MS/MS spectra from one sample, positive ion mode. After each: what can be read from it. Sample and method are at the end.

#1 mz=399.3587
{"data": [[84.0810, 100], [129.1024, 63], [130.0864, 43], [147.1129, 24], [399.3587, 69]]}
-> Level 2: Lys-C17:0 | C23H46N2O3 | [M+H]+ | CCCCCCCCCCCCCCCCC(=O)NC(CCCCN)C(=O)O The spectrum does not place double bonds or branches. Retention time: 5.2 min.
Assigned peaks: m/z 399.3587 C23H47N2O3+ (precursor); m/z 147.1129 C6H15N2O2+; m/z 130.0864 C6H12NO2+; m/z 129.1024 C6H13N2O+; m/z 84.0810 C5H10N+

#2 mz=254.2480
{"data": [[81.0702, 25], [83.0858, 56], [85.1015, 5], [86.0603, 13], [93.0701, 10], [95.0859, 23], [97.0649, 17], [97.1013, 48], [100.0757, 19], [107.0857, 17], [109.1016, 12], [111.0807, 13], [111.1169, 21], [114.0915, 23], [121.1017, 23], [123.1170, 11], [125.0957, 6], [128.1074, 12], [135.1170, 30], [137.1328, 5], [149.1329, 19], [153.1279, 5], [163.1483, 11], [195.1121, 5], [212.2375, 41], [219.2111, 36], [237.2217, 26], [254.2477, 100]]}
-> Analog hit: a known compound | NCCCCCCCCCCCCCCCC(=O)C1CCCCC1 | [M+H]+ | delta -84.0939 | -C6H12. Formula C16H31NO, [M+H]+. Probably C6H12 fewer (shorter chain); the site is not known. The scaffold is a hypothesis. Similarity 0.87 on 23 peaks. Retention time: 5.4 min.
Assigned peaks: m/z 254.2477 C16H32NO+ (precursor); m/z 237.2217 C16H29O+; m/z 219.2111 C16H27+; m/z 135.1170 C10H15+; m/z 128.1074 C7H14NO+; m/z 125.0957 C8H13O+; m/z 123.1170 C9H15+; m/z 121.1017 C9H13+; m/z 114.0915 C6H12NO+; m/z 111.1169 C8H15+; m/z 111.0807 C7H11O+; m/z 109.1016 C8H13+; m/z 107.0857 C8H11+; m/z 100.0757 C5H10NO+; m/z 97.1013 C7H13+; m/z 97.0649 C6H9O+; m/z 95.0859 C7H11+; m/z 93.0701 C7H9+; m/z 85.1015 C6H13+; m/z 83.0858 C6H11+; m/z 81.0702 C6H9+

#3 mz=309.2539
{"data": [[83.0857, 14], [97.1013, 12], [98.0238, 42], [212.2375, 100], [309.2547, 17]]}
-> C18H33N2O2+ fits the precursor and fragments; [M+H]+ of C18H32N2O2. Structure not assigned. Retention time: 5.4 min.
Assigned peaks: m/z 309.2547 C18H33N2O2+ (precursor); m/z 212.2375 C14H30N+; m/z 98.0238 C4H4NO2+; m/z 97.1013 C7H13+; m/z 83.0857 C6H11+

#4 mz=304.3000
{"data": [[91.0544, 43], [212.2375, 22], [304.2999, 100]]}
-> Ion formula C21H38N+; adduct and structure open. Likely class: Benzene and substituted derivatives. Retention time: 5.2 min.
Assigned peaks: m/z 304.2999 C21H38N+ (precursor); m/z 212.2375 C14H30N+; m/z 91.0544 C7H7+

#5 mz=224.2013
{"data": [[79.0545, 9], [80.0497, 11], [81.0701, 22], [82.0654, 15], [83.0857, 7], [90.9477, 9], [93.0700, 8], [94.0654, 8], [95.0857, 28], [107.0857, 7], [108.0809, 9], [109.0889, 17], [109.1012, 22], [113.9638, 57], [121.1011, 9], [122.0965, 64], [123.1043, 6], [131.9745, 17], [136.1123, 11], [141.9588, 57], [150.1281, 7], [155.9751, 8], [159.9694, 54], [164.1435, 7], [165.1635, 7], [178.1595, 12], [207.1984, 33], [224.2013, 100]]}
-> C14H26NO+; most likely C14H25NO as [M+H]+. No structure assigned. Retention time: 5.5 min.
Assigned peaks: m/z 224.2013 C14H26NO+ (precursor); m/z 178.1595 C12H20N+; m/z 165.1635 C12H21+; m/z 164.1435 C11H18N+; m/z 150.1281 C10H16N+; m/z 136.1123 C9H14N+; m/z 122.0965 C8H12N+; m/z 121.1011 C9H13+; m/z 109.1012 C8H13+; m/z 108.0809 C7H10N+; m/z 107.0857 C8H11+; m/z 95.0857 C7H11+; m/z 94.0654 C6H8N+; m/z 93.0700 C7H9+; m/z 83.0857 C6H11+; m/z 82.0654 C5H8N+; m/z 81.0701 C6H9+; m/z 80.0497 C5H6N+; m/z 79.0545 C6H7+

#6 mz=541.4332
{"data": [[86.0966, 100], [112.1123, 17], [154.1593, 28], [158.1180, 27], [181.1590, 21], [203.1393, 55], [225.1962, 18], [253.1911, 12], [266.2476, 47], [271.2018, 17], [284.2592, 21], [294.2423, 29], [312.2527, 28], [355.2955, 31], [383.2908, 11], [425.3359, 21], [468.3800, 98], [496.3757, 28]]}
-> C29H57N4O5+; most likely C29H53N3O5 as [M+NH4]+. No structure assigned. Likely class: Peptidomimetics. Retention time: 5.3 min.
Assigned peaks: m/z 496.3757 C27H50N3O5+; m/z 468.3800 C26H50N3O4+; m/z 383.2908 C21H39N2O4+; m/z 355.2955 C20H39N2O3+; m/z 312.2527 C18H34NO3+; m/z 294.2423 C18H32NO2+; m/z 284.2592 C17H34NO2+; m/z 271.2018 C14H27N2O3+; m/z 266.2476 C17H32NO+; m/z 253.1911 C14H25N2O2+; m/z 225.1962 C13H25N2O+; m/z 203.1393 C9H19N2O3+; m/z 181.1590 C12H21O+; m/z 158.1180 C8H16NO2+; m/z 154.1593 C10H20N+; m/z 112.1123 C7H14N+; m/z 86.0966 C5H12N+

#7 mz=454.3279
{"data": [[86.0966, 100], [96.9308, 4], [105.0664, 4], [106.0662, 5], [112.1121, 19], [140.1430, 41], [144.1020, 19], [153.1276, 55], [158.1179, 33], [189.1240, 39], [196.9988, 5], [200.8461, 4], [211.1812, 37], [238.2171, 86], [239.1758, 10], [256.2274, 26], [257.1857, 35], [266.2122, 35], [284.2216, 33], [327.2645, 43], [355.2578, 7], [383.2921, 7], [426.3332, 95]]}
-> C24H44N3O5+; most likely C24H43N3O5 as [M+H]+. No structure assigned. Likely class: Peptidomimetics. Retention time: 5.0 min.
Assigned peaks: m/z 426.3332 C23H44N3O4+; m/z 383.2921 C21H39N2O4+; m/z 327.2645 C18H35N2O3+; m/z 284.2216 C16H30NO3+; m/z 266.2122 C16H28NO2+; m/z 257.1857 C13H25N2O3+; m/z 256.2274 C15H30NO2+; m/z 239.1758 C13H23N2O2+; m/z 238.2171 C15H28NO+; m/z 211.1812 C12H23N2O+; m/z 189.1240 C8H17N2O3+; m/z 158.1179 C8H16NO2+; m/z 153.1276 C10H17O+; m/z 144.1020 C7H14NO2+; m/z 140.1430 C9H18N+; m/z 112.1121 C7H14N+; m/z 105.0664 C3H9N2O2+; m/z 86.0966 C5H12N+

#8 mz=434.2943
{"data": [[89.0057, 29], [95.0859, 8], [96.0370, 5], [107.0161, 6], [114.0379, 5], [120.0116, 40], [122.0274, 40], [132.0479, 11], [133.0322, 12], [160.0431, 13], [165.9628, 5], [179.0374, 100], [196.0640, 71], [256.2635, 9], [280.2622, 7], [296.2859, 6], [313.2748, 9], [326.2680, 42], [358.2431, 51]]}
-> C22H44NO5S+; most likely C22H43NO5S as [M+H]+. No structure assigned. Likely class: Carboxylic acids and derivatives. Retention time: 5.3 min.
Assigned peaks: m/z 326.2680 C19H36NO3+; m/z 313.2748 C19H37O3+; m/z 256.2635 C16H34NO+; m/z 196.0640 C6H14NO4S+; m/z 179.0374 C6H11O4S+; m/z 160.0431 C6H10NO2S+; m/z 133.0322 C5H9O2S+; m/z 132.0479 C5H10NOS+; m/z 122.0274 C3H8NO2S+; m/z 120.0116 C3H6NO2S+; m/z 114.0379 C5H8NS+; m/z 107.0161 C3H7O2S+; m/z 95.0859 C7H11+; m/z 89.0057 C3H5OS+
Structure candidates for C22H43NO5S [M+H]+, most likely first: 0.50 CCCCCCCCCCCCCCCC(=O)NC(CSCC(O)CO)C(=O)O; 0.09 CCCCCCCCCCCCCCCC(=O)NC(CSC(CO)CO)C(=O)O; 0.41 none of these

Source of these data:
The study covers: Pseudomonas, Bacillus
Instrument: Q Exactive
Run details: time: 72 h; medium: LB agar
Title: Pseud Bac timecourse 2
Repository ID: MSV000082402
